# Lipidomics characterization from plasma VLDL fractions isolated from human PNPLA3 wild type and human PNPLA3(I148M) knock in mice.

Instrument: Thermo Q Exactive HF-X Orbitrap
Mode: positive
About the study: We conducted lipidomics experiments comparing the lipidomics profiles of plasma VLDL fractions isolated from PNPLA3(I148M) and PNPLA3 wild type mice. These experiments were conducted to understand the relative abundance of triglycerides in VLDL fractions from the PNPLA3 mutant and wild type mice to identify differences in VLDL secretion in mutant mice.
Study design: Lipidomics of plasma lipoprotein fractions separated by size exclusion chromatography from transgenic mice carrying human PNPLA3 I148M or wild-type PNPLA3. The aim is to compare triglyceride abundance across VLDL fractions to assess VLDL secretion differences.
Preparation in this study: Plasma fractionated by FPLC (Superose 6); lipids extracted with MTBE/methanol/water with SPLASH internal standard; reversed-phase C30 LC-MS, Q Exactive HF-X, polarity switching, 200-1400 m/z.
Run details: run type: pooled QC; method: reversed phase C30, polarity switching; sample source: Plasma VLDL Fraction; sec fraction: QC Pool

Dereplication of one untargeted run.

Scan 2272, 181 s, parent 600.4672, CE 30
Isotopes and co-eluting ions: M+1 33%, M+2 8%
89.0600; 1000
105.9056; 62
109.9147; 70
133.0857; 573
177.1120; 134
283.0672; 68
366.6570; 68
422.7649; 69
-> [M+NH4]+ of C30H62O10: Polidocanol, CCCCCCCCCCCCOCCOCCOCCOCCOCCOCCOCCOCCOCCO, or an isomer much like it. Class: Organooxygen compounds. Confidence 0.96.
Assigned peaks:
  89.0600 C4H9O2+
  133.0857 C6H13O3+
  177.1120 C8H17O4+
Possible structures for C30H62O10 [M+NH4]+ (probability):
  Polidocanol, CCCCCCCCCCCCOCCOCCOCCOCCOCCOCCOCCOCCOCCO (43%)
  none of these (57%)

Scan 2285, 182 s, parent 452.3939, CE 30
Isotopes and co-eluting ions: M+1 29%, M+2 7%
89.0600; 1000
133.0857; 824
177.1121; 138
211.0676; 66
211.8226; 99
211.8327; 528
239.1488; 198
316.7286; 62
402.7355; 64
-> C24H54NO6+; most likely C24H50O6 as [M+NH4]+. No structure assigned. Class: Organooxygen compounds. Confidence 0.94.
Assigned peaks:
  239.1488 C10H23O6+
Possible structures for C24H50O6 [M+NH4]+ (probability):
  CCCCCCCCCCCCCCOCCOCCOCCOCCOCCO (30%)
  CCCCCCCCCCCCC(C)OCCOCCOCCOCCOCCO (in silico) (6%)
  CCCCCCCCCCCC(CC)OCCOCCOCCOCCOCCO (in silico) (3%)
  none of these (61%)

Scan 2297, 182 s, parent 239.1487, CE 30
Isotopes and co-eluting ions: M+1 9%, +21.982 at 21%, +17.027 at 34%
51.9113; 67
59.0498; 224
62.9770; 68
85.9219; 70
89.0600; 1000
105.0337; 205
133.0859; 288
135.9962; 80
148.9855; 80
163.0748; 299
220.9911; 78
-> C10H23O6+; most likely C10H22O6 as [M+H]+. No structure assigned. Class: Organooxygen compounds. Confidence 0.97.
Assigned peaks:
  59.0498 C3H7O+ loss of C7H16O5
  89.0600 C4H9O2+ loss of C6H14O4
  105.0337 C7H5O+ loss of C3H18O5
  133.0859 C6H13O3+ loss of C4H10O3
Possible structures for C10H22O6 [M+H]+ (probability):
  pentaethylene glycol, OCCOCCOCCOCCOCCO (30%)
  none of these (70%)

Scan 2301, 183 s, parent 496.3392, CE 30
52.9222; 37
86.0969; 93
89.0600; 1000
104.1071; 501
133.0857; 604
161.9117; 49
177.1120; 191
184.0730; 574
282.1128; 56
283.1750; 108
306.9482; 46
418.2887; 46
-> Composition C24H51NO7P+; not identified further. Class: Glycerophospholipids. Confidence 0.99.
Assigned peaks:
  86.0969 C5H12N+
  104.1071 C5H14NO+
  184.0730 C5H15NO4P+

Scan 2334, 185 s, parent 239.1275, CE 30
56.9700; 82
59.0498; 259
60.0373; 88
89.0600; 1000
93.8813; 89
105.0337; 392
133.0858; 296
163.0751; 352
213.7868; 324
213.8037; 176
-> C13H19O4+; most likely C13H18O4 as [M+H]+. No structure assigned. Class: Benzene and substituted derivatives. Confidence 0.92.
Assigned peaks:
  59.0498 C3H7O+ loss of C10H12O3
  89.0600 C4H9O2+ loss of C9H10O2
  105.0337 C7H5O+ loss of C6H14O3
  133.0858 C6H13O3+ loss of C7H6O
  163.0751 C10H11O2+ loss of C3H8O2

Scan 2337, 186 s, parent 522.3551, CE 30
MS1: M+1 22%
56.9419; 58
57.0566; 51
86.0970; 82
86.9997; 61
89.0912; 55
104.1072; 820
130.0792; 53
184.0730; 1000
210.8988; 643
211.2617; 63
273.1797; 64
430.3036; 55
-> [M+H]+ of LPC 18:1, C26H52NO7P (rule-based lipid annotation). Double-bond position and branching are not determined.
Assigned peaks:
  86.0970 C5H12N+
  104.1072 C5H14NO+
  184.0730 C5H15NO4P+

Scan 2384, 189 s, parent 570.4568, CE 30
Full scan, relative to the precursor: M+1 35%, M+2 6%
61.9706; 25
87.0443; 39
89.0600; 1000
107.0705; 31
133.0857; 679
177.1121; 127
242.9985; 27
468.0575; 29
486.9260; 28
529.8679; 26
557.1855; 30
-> C29H64NO9+; most likely C29H60O9 as [M+NH4]+. No structure assigned. Class: Organooxygen compounds. Confidence 0.94.
Assigned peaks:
  89.0600 C4H9O2+
  133.0857 C6H13O3+
  177.1121 C8H17O4+
Possible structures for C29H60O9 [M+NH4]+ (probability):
  CCCCCCCCCCCC(C)OCCOCCOCCOCCOCCOCCOCCOCCO (26%)
  CCCCCCCCCCCCCOCCOCCOCCOCCOCCOCCOCCOCCO (14%)
  CCCCCCCCCCC(CC)OCCOCCOCCOCCOCCOCCOCCOCCO (in silico) (4%)
  CCCCCCC(CCCCCC)OCCOCCOCCOCCOCCOCCOCCOCCO (in silico) (3%)
  none of these (53%)

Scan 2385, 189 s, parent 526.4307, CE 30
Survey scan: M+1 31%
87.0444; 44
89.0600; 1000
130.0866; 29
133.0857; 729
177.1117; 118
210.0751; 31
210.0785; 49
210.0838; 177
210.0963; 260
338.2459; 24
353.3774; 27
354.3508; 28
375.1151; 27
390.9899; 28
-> C27H60NO8+; most likely C27H56O8 as [M+NH4]+. No structure assigned. Class: Organooxygen compounds. Confidence 0.94.
Assigned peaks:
  87.0444 C4H7O2+
Possible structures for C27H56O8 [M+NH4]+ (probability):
  CCCCCCCCCCCCCOCCOCCOCCOCCOCCOCCOCCO (19%)
  CCCCCCCCCCCC(C)OCCOCCOCCOCCOCCOCCOCCO (in silico) (10%)
  none of these (71%)

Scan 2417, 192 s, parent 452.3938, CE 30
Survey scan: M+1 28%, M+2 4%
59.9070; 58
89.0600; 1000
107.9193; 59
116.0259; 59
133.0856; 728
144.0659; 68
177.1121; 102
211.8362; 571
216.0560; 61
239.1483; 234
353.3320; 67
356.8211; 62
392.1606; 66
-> C24H54NO6+; most likely C24H50O6 as [M+NH4]+. No structure assigned. Class: Organooxygen compounds. Confidence 0.93.
Assigned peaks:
  239.1483 C10H23O6+
Possible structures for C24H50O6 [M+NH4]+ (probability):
  CCCCCCCCCCCCCCOCCOCCOCCOCCOCCO (30%)
  CCCCCCCCCCCCC(C)OCCOCCOCCOCCOCCO (in silico) (6%)
  CCCCCCCCCCCC(CC)OCCOCCOCCOCCOCCO (in silico) (3%)
  none of these (61%)

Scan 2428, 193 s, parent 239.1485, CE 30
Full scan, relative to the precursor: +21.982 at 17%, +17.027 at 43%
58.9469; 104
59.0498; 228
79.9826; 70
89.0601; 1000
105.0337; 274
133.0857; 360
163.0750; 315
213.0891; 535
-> C10H23O6+; most likely C10H22O6 as [M+H]+. No structure assigned. Class: Organooxygen compounds. Confidence 0.96.
Assigned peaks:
  59.0498 C3H7O+ loss of C7H16O5
  89.0601 C4H9O2+ loss of C6H14O4
  105.0337 C7H5O+ loss of C3H18O5
  133.0857 C6H13O3+ loss of C4H10O3
Possible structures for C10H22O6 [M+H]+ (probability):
  pentaethylene glycol, OCCOCCOCCOCCOCCO (30%)
  none of these (70%)

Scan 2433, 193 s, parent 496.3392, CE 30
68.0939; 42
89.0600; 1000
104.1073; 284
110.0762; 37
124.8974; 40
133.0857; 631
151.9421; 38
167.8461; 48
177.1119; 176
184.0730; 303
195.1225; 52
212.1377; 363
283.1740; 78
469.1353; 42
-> Composition C24H51NO7P+; not identified further. Class: Glycerophospholipids. Confidence 0.98.
Assigned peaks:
  104.1073 C5H14NO+
  184.0730 C5H15NO4P+

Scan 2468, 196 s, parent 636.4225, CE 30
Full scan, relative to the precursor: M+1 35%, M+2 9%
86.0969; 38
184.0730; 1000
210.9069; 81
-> Composition C32H63NO9P+; not identified further. Class: Glycerophospholipids. Confidence 0.91.
Assigned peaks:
  184.0730 C5H15NO4P+

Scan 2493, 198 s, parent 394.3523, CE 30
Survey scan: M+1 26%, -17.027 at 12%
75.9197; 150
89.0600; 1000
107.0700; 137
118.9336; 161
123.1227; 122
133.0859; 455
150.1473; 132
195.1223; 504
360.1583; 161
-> C21H48NO5+; most likely C21H44O5 as [M+NH4]+. No structure assigned. Class: Organooxygen compounds. Confidence 0.94.
Assigned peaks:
  107.0700 C4H11O3+
  195.1223 C8H19O5+ loss of C13H29N
Possible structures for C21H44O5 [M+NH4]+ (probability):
  2-[2-[2-(2-tridecoxyethoxy)ethoxy]ethoxy]ethanol, CCCCCCCCCCCCCOCCOCCOCCOCCO (9%)
  2-[2-[2-(2-tridecan-7-yloxyethoxy)ethoxy]ethoxy]ethanol, CCCCCCC(CCCCCC)OCCOCCOCCOCCO (6%)
  CCCCCCCCCCCC(C)OCCOCCOCCOCCO (in silico) (4%)
  none of these (81%)

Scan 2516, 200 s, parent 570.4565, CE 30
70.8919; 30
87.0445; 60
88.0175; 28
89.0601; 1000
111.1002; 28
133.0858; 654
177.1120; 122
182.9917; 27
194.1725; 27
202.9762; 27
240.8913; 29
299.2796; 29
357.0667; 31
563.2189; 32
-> C29H64NO9+; most likely C29H60O9 as [M+NH4]+. No structure assigned. Class: Organooxygen compounds. Confidence 0.93.
Assigned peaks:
  87.0445 C4H7O2+
  89.0601 C4H9O2+
  133.0858 C6H13O3+
  177.1120 C8H17O4+
Possible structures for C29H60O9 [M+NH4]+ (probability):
  CCCCCCCCCCCC(C)OCCOCCOCCOCCOCCOCCOCCOCCO (26%)
  CCCCCCCCCCCCCOCCOCCOCCOCCOCCOCCOCCOCCO (14%)
  CCCCCCCCCCC(CC)OCCOCCOCCOCCOCCOCCOCCOCCO (in silico) (4%)
  CCCCCCC(CCCCCC)OCCOCCOCCOCCOCCOCCOCCOCCO (in silico) (3%)
  none of these (53%)

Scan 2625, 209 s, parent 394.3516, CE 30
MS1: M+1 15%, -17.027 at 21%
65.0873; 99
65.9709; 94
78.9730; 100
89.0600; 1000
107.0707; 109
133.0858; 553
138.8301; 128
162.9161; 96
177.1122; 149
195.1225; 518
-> C21H48NO5+; most likely C21H44O5 as [M+NH4]+. No structure assigned. Class: Organooxygen compounds. Confidence 0.95.
Assigned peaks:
  107.0707 C4H11O3+
  195.1225 C8H19O5+ loss of C13H29N
Possible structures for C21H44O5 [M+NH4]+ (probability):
  2-[2-[2-(2-tridecoxyethoxy)ethoxy]ethoxy]ethanol, CCCCCCCCCCCCCOCCOCCOCCOCCO (9%)
  2-[2-[2-(2-tridecan-7-yloxyethoxy)ethoxy]ethoxy]ethanol, CCCCCCC(CCCCCC)OCCOCCOCCOCCO (6%)
  CCCCCCCCCCCC(C)OCCOCCOCCOCCO (in silico) (4%)
  none of these (81%)

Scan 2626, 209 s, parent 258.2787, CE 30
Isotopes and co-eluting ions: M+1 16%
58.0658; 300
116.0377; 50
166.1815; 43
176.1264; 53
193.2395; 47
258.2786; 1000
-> Composition C16H36NO+; not identified further. Confidence 0.97.
Assigned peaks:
  58.0658 C3H8N+
  258.2786 precursor

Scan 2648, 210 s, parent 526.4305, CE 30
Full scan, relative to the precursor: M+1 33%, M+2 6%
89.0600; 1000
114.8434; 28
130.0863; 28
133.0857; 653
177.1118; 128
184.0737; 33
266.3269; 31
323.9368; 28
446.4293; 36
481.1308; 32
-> C27H60NO8+; most likely C27H56O8 as [M+NH4]+. No structure assigned. Class: Organooxygen compounds. Confidence 0.95.
Possible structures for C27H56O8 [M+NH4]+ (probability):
  CCCCCCCCCCCCCOCCOCCOCCOCCOCCOCCOCCO (19%)
  CCCCCCCCCCCC(C)OCCOCCOCCOCCOCCOCCOCCO (in silico) (10%)
  none of these (71%)

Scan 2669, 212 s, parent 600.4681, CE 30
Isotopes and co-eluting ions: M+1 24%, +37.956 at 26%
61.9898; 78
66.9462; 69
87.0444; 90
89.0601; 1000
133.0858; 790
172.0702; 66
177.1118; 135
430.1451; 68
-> [M+NH4]+ of C30H62O10: Polidocanol, CCCCCCCCCCCCOCCOCCOCCOCCOCCOCCOCCOCCOCCO, or an isomer much like it. Class: Organooxygen compounds. Confidence 0.97.
Assigned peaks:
  87.0444 C4H7O2+
  89.0601 C4H9O2+
  133.0858 C6H13O3+
  177.1118 C8H17O4+
Possible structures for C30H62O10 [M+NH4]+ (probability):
  Polidocanol, CCCCCCCCCCCCOCCOCCOCCOCCOCCOCCOCCOCCOCCO (43%)
  none of these (57%)

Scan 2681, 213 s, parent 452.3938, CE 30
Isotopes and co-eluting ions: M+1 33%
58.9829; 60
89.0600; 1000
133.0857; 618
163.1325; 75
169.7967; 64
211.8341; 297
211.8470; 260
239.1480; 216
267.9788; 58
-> C24H54NO6+; most likely C24H50O6 as [M+NH4]+. No structure assigned. Class: Organooxygen compounds. Confidence 0.93.
Assigned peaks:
  163.1325 C8H19O3+
Possible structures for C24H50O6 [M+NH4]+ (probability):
  CCCCCCCCCCCCCCOCCOCCOCCOCCOCCO (30%)
  CCCCCCCCCCCCC(C)OCCOCCOCCOCCOCCO (in silico) (6%)
  CCCCCCCCCCCC(CC)OCCOCCOCCOCCOCCO (in silico) (3%)
  none of these (61%)

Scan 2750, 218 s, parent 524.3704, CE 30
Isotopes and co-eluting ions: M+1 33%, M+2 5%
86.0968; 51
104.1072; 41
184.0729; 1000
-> LPC 18:0, C26H54NO7P, [M+H]+; lysophosphatidylcholine by its class-specific fragments.
Assigned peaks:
  86.0968 C5H12N+
  104.1072 C5H14NO+
  184.0729 C5H15NO4P+

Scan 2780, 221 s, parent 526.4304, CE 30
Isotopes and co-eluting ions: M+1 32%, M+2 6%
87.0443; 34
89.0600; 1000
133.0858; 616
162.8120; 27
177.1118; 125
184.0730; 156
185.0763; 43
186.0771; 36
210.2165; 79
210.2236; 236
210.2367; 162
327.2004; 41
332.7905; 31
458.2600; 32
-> C27H60NO8+; most likely C27H56O8 as [M+NH4]+. No structure assigned. Class: Organooxygen compounds. Confidence 0.93.
Assigned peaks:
  184.0730 C9H12O4+•
Possible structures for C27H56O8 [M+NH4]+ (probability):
  CCCCCCCCCCCCCOCCOCCOCCOCCOCCOCCOCCO (19%)
  CCCCCCCCCCCC(C)OCCOCCOCCOCCOCCOCCOCCO (in silico) (10%)
  none of these (71%)

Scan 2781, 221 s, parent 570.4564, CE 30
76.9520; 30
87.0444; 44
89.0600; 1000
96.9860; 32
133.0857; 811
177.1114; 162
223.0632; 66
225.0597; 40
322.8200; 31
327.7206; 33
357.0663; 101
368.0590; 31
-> C29H64NO9+; most likely C29H60O9 as [M+NH4]+. No structure assigned. Class: Organooxygen compounds. Confidence 0.93.
Assigned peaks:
  87.0444 C4H7O2+
  89.0600 C4H9O2+
  133.0857 C6H13O3+
  177.1114 C8H17O4+
Possible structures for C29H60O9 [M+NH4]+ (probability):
  CCCCCCCCCCCC(C)OCCOCCOCCOCCOCCOCCOCCOCCO (26%)
  CCCCCCCCCCCCCOCCOCCOCCOCCOCCOCCOCCOCCO (14%)
  CCCCCCCCCCC(CC)OCCOCCOCCOCCOCCOCCOCCOCCO (in silico) (4%)
  CCCCCCC(CCCCCC)OCCOCCOCCOCCOCCOCCOCCOCCO (in silico) (3%)
  none of these (53%)

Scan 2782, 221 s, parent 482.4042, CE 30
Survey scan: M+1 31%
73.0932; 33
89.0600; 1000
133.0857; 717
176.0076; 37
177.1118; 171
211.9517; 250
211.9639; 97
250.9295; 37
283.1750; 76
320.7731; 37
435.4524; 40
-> C25H56NO7+; most likely C25H52O7 as [M+NH4]+. No structure assigned. Class: Organooxygen compounds. Confidence 0.90.
Assigned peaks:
  283.1750 C12H27O7+ loss of C13H29N
Possible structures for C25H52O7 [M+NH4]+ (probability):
  CCCCCCCCCCCCCOCCOCCOCCOCCOCCOCCO (28%)
  CCCCCCCCCCCC(C)OCCOCCOCCOCCOCCOCCO (in silico) (6%)
  none of these (66%)

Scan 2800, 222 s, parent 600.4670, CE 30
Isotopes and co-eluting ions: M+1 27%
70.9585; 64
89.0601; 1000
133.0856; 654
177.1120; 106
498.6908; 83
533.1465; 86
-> [M+NH4]+ of C30H62O10: Polidocanol, CCCCCCCCCCCCOCCOCCOCCOCCOCCOCCOCCOCCOCCO, or an isomer much like it. Class: Organooxygen compounds. Confidence 0.97.
Assigned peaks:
  89.0601 C4H9O2+
  133.0856 C6H13O3+
  177.1120 C8H17O4+
Possible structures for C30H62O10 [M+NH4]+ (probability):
  Polidocanol, CCCCCCCCCCCCOCCOCCOCCOCCOCCOCCOCCOCCOCCO (43%)
  none of these (57%)

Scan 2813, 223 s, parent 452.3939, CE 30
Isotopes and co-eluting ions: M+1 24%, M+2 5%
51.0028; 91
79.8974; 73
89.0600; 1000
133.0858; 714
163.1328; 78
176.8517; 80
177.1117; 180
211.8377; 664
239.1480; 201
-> C24H54NO6+; most likely C24H50O6 as [M+NH4]+. No structure assigned. Class: Organooxygen compounds. Confidence 0.93.
Assigned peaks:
  163.1328 C8H19O3+
Possible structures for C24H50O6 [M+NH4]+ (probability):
  CCCCCCCCCCCCCCOCCOCCOCCOCCOCCO (30%)
  CCCCCCCCCCCCC(C)OCCOCCOCCOCCOCCO (in silico) (6%)
  CCCCCCCCCCCC(CC)OCCOCCOCCOCCOCCO (in silico) (3%)
  none of these (61%)

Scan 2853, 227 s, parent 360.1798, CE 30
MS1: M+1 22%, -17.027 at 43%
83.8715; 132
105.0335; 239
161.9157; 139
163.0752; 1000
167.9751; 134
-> Composition C20H26NO5+; not identified further. Confidence 0.91.
Assigned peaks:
  105.0335 C7H5O+
  163.0752 C10H11O2+ loss of C10H15NO3
Possible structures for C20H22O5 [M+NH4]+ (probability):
  Di(propylene glycol) dibenzoate, CC(COCC(C)OC(=O)c1ccccc1)OC(=O)c1ccccc1 (30%)
  2-(2-benzoyloxypropoxy)propyl benzoate, CC(COC(=O)c1ccccc1)OCC(C)OC(=O)c1ccccc1 (4%)
  none of these (66%)

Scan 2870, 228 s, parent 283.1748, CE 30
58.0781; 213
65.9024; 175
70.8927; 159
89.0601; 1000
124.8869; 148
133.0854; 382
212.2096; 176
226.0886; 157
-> Composition C12H27O7+; not identified further. Class: Organooxygen compounds. May be an in-source fragment. Confidence 0.99.
Assigned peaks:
  89.0601 C4H9O2+ loss of C8H18O5
  133.0854 C6H13O3+ loss of C6H14O4

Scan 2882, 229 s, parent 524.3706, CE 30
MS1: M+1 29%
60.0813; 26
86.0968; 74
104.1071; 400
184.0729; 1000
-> lysophosphatidylcholine; LPC 18:0; C26H54NO7P; [M+H]+. Branching and the place of the chain on the backbone are not determined.
Assigned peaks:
  86.0968 C5H12N+
  104.1071 C5H14NO+
  184.0729 C5H15NO4P+

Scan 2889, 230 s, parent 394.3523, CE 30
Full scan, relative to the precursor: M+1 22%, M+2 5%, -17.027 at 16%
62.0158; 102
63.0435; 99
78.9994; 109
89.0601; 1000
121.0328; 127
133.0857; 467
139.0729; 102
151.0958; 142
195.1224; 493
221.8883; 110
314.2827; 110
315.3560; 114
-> C21H48NO5+; most likely C21H44O5 as [M+NH4]+. No structure assigned. Class: Organooxygen compounds. Confidence 0.93.
Assigned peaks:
  63.0435 C2H7O2+
  151.0958 C6H15O4+
  195.1224 C8H19O5+ loss of C13H29N
Possible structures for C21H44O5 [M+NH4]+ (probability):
  2-[2-[2-(2-tridecoxyethoxy)ethoxy]ethoxy]ethanol, CCCCCCCCCCCCCOCCOCCOCCOCCO (9%)
  2-[2-[2-(2-tridecan-7-yloxyethoxy)ethoxy]ethoxy]ethanol, CCCCCCC(CCCCCC)OCCOCCOCCOCCO (6%)
  CCCCCCCCCCCC(C)OCCOCCOCCOCCO (in silico) (4%)
  none of these (81%)

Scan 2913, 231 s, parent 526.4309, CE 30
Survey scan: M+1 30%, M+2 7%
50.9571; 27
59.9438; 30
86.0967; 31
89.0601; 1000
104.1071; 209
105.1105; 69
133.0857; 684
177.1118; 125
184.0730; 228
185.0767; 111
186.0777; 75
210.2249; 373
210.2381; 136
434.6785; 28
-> Composition C27H60NO8+; not identified further. Confidence 0.93.
Assigned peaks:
  184.0730 C9H12O4+•

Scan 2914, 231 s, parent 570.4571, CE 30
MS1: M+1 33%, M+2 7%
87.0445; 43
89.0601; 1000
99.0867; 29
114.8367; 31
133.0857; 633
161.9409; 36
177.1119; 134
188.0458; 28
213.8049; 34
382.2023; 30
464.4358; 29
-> C29H64NO9+; most likely C29H60O9 as [M+NH4]+. No structure assigned. Class: Organooxygen compounds. Confidence 0.94.
Assigned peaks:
  87.0445 C4H7O2+
  89.0601 C4H9O2+
  133.0857 C6H13O3+
  177.1119 C8H17O4+
Possible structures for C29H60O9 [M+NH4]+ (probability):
  CCCCCCCCCCCC(C)OCCOCCOCCOCCOCCOCCOCCOCCO (26%)
  CCCCCCCCCCCCCOCCOCCOCCOCCOCCOCCOCCOCCO (14%)
  CCCCCCCCCCC(CC)OCCOCCOCCOCCOCCOCCOCCOCCO (in silico) (4%)
  CCCCCCC(CCCCCC)OCCOCCOCCOCCOCCOCCOCCOCCO (in silico) (3%)
  none of these (53%)

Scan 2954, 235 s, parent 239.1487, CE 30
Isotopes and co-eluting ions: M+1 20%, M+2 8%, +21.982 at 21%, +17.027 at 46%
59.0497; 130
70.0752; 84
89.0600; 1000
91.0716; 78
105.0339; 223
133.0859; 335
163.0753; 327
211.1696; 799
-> C10H23O6+; most likely C10H22O6 as [M+H]+. No structure assigned. Class: Organooxygen compounds. Confidence 0.95.
Assigned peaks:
  59.0497 C3H7O+ loss of C7H16O5
  89.0600 C4H9O2+ loss of C6H14O4
  105.0339 C7H5O+ loss of C3H18O5
  133.0859 C6H13O3+ loss of C4H10O3
Possible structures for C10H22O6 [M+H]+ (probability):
  pentaethylene glycol, OCCOCCOCCOCCOCCO (30%)
  none of these (70%)

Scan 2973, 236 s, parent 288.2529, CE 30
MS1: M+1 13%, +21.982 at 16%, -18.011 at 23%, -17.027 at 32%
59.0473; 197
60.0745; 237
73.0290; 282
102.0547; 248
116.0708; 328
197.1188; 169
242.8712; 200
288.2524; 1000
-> Composition C16H34NO3+; not identified further. Confidence 0.93.
Assigned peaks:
  73.0290 C3H5O2+
  102.0547 C4H8NO2+ loss of C12H26O
  116.0708 C5H10NO2+ loss of C11H24O
  288.2524 precursor
